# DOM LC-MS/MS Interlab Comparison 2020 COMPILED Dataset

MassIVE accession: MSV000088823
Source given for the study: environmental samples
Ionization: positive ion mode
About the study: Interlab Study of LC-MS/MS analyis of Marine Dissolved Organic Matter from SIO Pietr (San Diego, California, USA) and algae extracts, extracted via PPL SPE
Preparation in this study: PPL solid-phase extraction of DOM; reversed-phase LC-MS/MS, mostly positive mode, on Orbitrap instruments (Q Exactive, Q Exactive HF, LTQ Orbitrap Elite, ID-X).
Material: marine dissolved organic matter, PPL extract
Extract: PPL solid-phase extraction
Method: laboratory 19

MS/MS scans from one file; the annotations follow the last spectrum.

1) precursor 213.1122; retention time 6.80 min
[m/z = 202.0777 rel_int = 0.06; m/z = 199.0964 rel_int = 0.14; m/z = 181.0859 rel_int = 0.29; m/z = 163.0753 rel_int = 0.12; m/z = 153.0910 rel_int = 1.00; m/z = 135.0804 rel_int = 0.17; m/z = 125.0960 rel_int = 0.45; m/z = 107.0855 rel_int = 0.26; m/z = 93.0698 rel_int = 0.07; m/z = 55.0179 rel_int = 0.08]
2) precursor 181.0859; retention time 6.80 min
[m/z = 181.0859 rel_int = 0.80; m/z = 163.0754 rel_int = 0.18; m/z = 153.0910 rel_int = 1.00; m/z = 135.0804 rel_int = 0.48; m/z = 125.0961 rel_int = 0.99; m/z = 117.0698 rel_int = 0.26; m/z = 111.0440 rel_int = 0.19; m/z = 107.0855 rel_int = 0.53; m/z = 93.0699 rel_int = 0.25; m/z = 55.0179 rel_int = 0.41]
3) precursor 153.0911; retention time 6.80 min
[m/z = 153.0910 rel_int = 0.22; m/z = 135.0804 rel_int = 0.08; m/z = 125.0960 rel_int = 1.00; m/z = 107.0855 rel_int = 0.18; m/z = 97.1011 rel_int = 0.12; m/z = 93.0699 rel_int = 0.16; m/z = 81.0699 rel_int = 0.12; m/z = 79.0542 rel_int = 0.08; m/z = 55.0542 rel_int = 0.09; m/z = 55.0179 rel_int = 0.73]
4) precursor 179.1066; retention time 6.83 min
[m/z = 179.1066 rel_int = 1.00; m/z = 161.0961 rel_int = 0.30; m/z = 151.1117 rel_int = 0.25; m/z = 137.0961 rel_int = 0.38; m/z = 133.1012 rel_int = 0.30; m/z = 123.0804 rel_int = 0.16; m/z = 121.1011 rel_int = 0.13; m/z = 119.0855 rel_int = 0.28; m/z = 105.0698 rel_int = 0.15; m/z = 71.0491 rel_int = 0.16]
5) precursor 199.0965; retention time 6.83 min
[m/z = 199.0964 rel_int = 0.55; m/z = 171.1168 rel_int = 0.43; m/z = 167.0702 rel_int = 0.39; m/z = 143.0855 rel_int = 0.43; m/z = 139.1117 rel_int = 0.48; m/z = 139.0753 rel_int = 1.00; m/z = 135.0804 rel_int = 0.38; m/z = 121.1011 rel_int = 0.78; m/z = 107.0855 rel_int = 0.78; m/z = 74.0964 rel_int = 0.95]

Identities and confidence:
1 (213.1122): Ion C11H17O4+, likely [M+H]+ of C11H16O4; structure open. (p = 0.93).
Peaks:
  199.0964 C10H15O4+
  181.0859 C10H13O3+
  163.0753 C10H11O2+
  153.0910 C9H13O2+
  135.0804 C9H11O+
  125.0960 C8H13O+
  107.0855 C8H11+
  93.0698 C7H9+
  55.0179 C3H3O+
2 (181.0859): The ion is C10H13O3+. Possibly an in-source product of 1.
Peaks:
  181.0859 C10H13O3+ (precursor)
  163.0754 C10H11O2+
  153.0910 C9H13O2+
  135.0804 C9H11O+
  125.0961 C8H13O+
  117.0698 C9H9+
  111.0440 C6H7O2+
  107.0855 C8H11+
  93.0699 C7H9+
  55.0179 C3H3O+
3 (153.0911): The ion is C9H13O2+. (p = 1.00).
Peaks:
  153.0910 C9H13O2+ (precursor)
  135.0804 C9H11O+
  125.0960 C8H13O+
  107.0855 C8H11+
  97.1011 C7H13+
  93.0699 C7H9+
  81.0699 C6H9+
  79.0542 C6H7+
  55.0542 C4H7+
  55.0179 C3H3O+
4 (179.1066): The ion is C11H15O2+. Likely class: Organooxygen compounds.
Peaks:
  179.1066 C11H15O2+ (precursor)
  161.0961 C11H13O+
  151.1117 C10H15O+
  137.0961 C9H13O+
  133.1012 C10H13+
  119.0855 C9H11+
  105.0698 C8H9+
  71.0491 C4H7O+
5 (199.0965): The ion is C10H15O4+. (p = 1.00).
Peaks:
  199.0964 C10H15O4+ (precursor)
  167.0702 C9H11O3+
  139.0753 C8H11O2+
  135.0804 C9H11O+
  107.0855 C8H11+
Structure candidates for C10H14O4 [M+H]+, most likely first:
  CC1C2OC3(C)CC(=O)C1CC3(O)O2 (0.06)
  CC12CCC(=O)OC1(C)OC(=O)CC2 (0.05)
  none of these (0.89)
